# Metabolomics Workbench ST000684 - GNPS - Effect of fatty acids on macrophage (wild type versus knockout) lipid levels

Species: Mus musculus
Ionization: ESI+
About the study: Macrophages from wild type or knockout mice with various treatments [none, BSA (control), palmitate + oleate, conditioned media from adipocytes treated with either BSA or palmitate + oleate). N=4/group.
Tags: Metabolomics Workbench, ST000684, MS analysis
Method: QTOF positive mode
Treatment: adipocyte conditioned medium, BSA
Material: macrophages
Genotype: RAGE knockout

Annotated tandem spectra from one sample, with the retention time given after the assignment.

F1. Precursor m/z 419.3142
S >30%: 419.3142 [precursor] 149.0223 [C8H5O3+]
M 10-30%: 275.1627 [C17H23O3+] 71.0872 127.1469 [C9H19+]
W <10%: 293.1760 [C17H25O4+] 85.1027 57.0721 167.0322
F2. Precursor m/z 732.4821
S >30%: 547.4723 [C35H63O4+]
M 10-30%: 591.5013 [C37H67O5+]
W <10%: 184.0705 311.2638 280.2590
F3. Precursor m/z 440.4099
S >30%: 423.3835 [C27H51O3+] 405.3727 [C27H49O2+]
M 10-30%: 440.4062 [precursor]
W <10%: 387.3503 423.3336 198.9858 123.1183 205.1956 180.9777 423.2495 109.1004 151.1484 137.1310
F4. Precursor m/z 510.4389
S >30%: 510.4361 [precursor] 493.4089 [C27H57O7+]
W <10%: 283.1731 [C12H27O7+] 133.0856 89.0610 177.1116 299.2978 88.1117
F5. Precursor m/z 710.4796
S >30%: 569.4550 [C37H61O4+] 521.4562 [C33H61O4+] 651.4534 527.4636 [C32H63O5+]
M 10-30%: 525.4902 519.4895 [C38H63+]
W <10%: 397.2334 [C18H38O7P+] 319.2289 285.2421 [C17H33O3+] 476.3085 651.4888 450.3045 392.2950 341.3087 450.2896 456.3056 423.2503 524.4937
F6. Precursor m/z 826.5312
S >30%: 826.5403 [precursor]
M 10-30%: 767.4580 [C43H69NaO8P+] 643.4655
W <10%: 808.5848 184.0726 768.5614 621.4877 627.5352 625.5272 626.5281 766.5289
F7. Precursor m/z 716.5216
S >30%: 547.4728 [C35H63O4+] 184.0728 [C5H15NO4P+]
M 10-30%: 185.0766
W <10%: 170.0576 [C4H13NO4P+] 698.5714 575.4901
F8. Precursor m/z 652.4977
S >30%: 652.4996 [precursor] 309.2792 [C20H37O2+]
M 10-30%: 635.4750 [C34H67O10+]
W <10%: 279.1602 [C16H23O4+] 592.2850 592.3405
F9. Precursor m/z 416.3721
S >30%: 399.3472 [C24H47O4+] 381.3358 [C24H45O3+] 416.3741 [precursor]
M 10-30%: 129.0523 111.0437 [C6H7O2+] 399.2473 175.0158
W <10%: 101.0606 [C5H9O2+] 311.2938 [C20H39O2+] 335.2963 88.1120
F10. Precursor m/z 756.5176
S >30%: 756.5161 [precursor] 738.5049 [C41H73NO8P+]
M 10-30%: 375.2513 [C23H35O4+]
W <10%: 516.2728 [C25H43NO8P+] 720.4929 [C41H71NO7P+] 597.4919 364.2564 615.4875 [C39H68O3P+] 498.2619 [C25H41NO7P+] 283.2079 413.2688 [C26H37O4+] 184.0723 [C5H15NO4P+] 265.1991 [C13H29O5+] 366.1495 344.2556 573.5200 [C38H69O3+] 579.4793 615.5176 414.2737 640.4074 597.5178 279.2688
F11. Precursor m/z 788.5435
S >30%: 788.5383 [precursor] 363.2886 [C23H39O3+] 311.2560 [C19H35O3+] 771.5185 [C42H76O10P+] 337.2726 [C21H37O3+]
M 10-30%: 599.4949
W <10%: 753.4979 339.2867 [C21H39O3+] 335.2568 [C21H35O3+] 603.5311 [C39H71O4+] 184.0750 [C12H10NO+] 770.5067 647.4916 735.4835 598.4897
F12. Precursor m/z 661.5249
S >30%: 184.0728 [C5H15NO4P+]
M 10-30%: 301.1509 [C10H26N2O6P+] 383.3312 489.3554
W <10%: 383.1530 301.1392 626.4924 [C36H69NO5P+] 271.1812
F13. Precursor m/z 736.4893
S >30%: 736.4985 [precursor] 595.4731 [C39H63O4+] 551.4950
W <10%: 184.0723 [C5H15NO4P+] 550.4940 549.4854 [C35H65O4+] 564.5095 718.5605 482.3674
F14. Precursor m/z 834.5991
S >30%: 834.5972 [precursor]
M 10-30%: 816.5878 [C48H83NO7P+] 776.5757 492.4753 [C32H62NO2+]
W <10%: 184.0728 [C5H15NO4P+] 816.5584 649.5113 264.2667 [C18H34N+] 776.6105 693.5179 [C41H74O6P+] 88.1129 [C5H14N+] 716.5190 462.4677 [C31H60NO+] 444.3885 776.5001 264.2815 474.4491 [C28H60NO4+] 236.2372 [C16H30N+] 510.4874 [C32H64NO3+] 651.5265 573.4936 520.4974 775.4951 413.2224 [C25H34O3P+] 311.2650 693.5745 654.5031 649.5519
F15. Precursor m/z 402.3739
S >30%: 367.3337 [C27H43+]
M 10-30%: 385.3472 [C27H45O+] 402.3731 [precursor]
W <10%: 161.1330 [C12H17+] 285.2552 147.1166 [C11H15+] 203.1783 [C15H23+] 175.1498 267.1621 135.1157 109.1029
F16. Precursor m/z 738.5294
S >30%: 549.4882 [C35H65O4+] 738.5345 [precursor]
M 10-30%: 730.5364
W <10%: 721.5023 [C38H74O10P+] 597.4793 184.0724
F17. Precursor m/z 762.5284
S >30%: 573.4852 [C37H65O4+] 577.5233
M 10-30%: 184.0723 [C5H15NO4P+] 675.5427 621.4831 [C34H70O7P+]
W <10%: 745.5043 [C40H74O10P+] 744.4944 745.4776 675.5746 311.2592 744.5410 603.5134 744.6035
F18. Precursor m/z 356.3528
S >30%: 356.3509 [precursor] 338.3407 [C22H44NO+]
M 10-30%: 339.3402 283.2636 [C18H35O2+]
W <10%: 100.1117 [C6H14N+] 321.1465 322.3221 88.1101 161.0939 83.0879 321.3210 314.2159 298.2079 296.1494 267.2650
F19. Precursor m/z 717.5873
S >30%: 717.5924 [precursor] 184.0735 [C5H15NO4P+]
M 10-30%: 699.5760 [C40H80N2O5P+]
F20. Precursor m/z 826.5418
S >30%: 549.4872 [C35H65O4+]
M 10-30%: 809.5206 [C41H78O13P+] 808.5864
W <10%: 184.0719 387.2887

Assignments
F1 (419.3142): Ion formula C26H43O4+; adduct and structure open. Class: Benzene and substituted derivatives. Retention 4.67 min.
F2 (732.4821): phosphatidylserine; PS 32:2; C38H70NO10P; [M+H]+. Retention 4.78 min.
F3 (440.4099): Likely formula C27H50O3 ([M+NH4]+, ion C27H54NO3+). Retention 2.94 min.
Candidates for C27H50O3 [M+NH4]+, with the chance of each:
- 0.05 3-docosylidene-5-(hydroxymethyl)oxolan-2-one, CCCCCCCCCCCCCCCCCCCCCC=C1CC(CO)OC1=O
- 0.04 CCCCCCCCC=CCCCCCCCCCCCCC1C(=O)OC(C)C1O (in silico)
- 0.03 24-(oxetan-3-ylidene)tetracosanoic acid, O=C(O)CCCCCCCCCCCCCCCCCCCCCCC=C1COC1
- 0.03 O=C1CCCCCCCCCCCCCCCCCCCCCC(=O)OCCCC1 (in silico)
- 0.85 not listed
F4 (510.4389): Likely formula C27H56O7 ([M+NH4]+, ion C27H60NO7+). Class: Organooxygen compounds. Retention 2.99 min.
Candidates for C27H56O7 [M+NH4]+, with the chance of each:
- 0.51 CCCCCCCCCCCCCCCOCCOCCOCCOCCOCCOCCO
- 0.49 not listed
F5 (710.4796): phosphatidylethanolamine; PE 34:5; C39H68NO8P; [M+H]+. Retention 5.22 min.
F6 (826.5312): Likely formula C46H78NO8P ([M+Na]+, ion C46H78NNaO8P+). Class: Glycerophospholipids. Retention 5.52 min.
F7 (716.5216): Ion formula C39H75NO8P+; adduct and structure open. Class: Glycerophospholipids. Retention 5.56 min.
F8 (652.4977): Likely formula C34H66O10 ([M+NH4]+, ion C34H70NO10+). Retention 2.86 min.
Candidates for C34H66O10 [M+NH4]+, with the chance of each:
- 0.46 CCCCCCCCC=CCCCCCCCC(=O)OCCOCCOCCOCCOCCOCCOCCOCCO
- 0.54 not listed
F9 (416.3721): Likely formula C24H46O4 ([M+NH4]+, ion C24H50NO4+). Retention 3.90 min.
F10 (756.5176): Ion formula C41H75NO9P+; adduct and structure open. Class: Glycerophospholipids. Retention 4.19 min.
F11 (788.5435): Likely formula C42H75O10P ([M+NH4]+, ion C42H79NO10P+). Class: Glycerophospholipids. Retention 4.90 min.
F12 (661.5249): [M+H]+ of SM 31:1;O2, C36H73N2O6P (rule-based lipid annotation). Retention 4.69 min.
F13 (736.4893): Precursor ion composition C41H71NO8P+; no structure assigned. Retention 5.57 min.
F14 (834.5991): [M+H]+ of PC 40:6, C48H84NO8P (rule-based lipid annotation). Sum composition; the individual chains are not resolved. Retention 5.11 min.
F15 (402.3739): Ion formula C27H48NO+; adduct and structure open. Class: Steroids and steroid derivatives. Retention 5.26 min.
F16 (738.5294): [M+NH4]+ of PG 32:1, C38H73O10P (rule-based lipid annotation). Retention 5.36 min.
F17 (762.5284): Ion formula C40H77NO10P+; adduct and structure open. Class: Glycerophospholipids. Retention 5.03 min.
F18 (356.3528): Ion formula C22H46NO2+; adduct and structure open. Retention 4.76 min.
Candidates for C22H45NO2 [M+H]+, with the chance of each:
- 0.10 2-(diethylamino)ethyl hexadecanoate, CCCCCCCCCCCCCCCC(=O)OCCN(CC)CC
- 0.90 not listed
F19 (717.5873): Lipid SM 35:1;O2 (C40H81N2O6P, [M+H]+); chains and positions are not fixed. Retention 5.64 min.
F20 (826.5418): Lipid: PI 32:1 (C41H77O13P, [M+NH4]+). Retention 5.15 min.
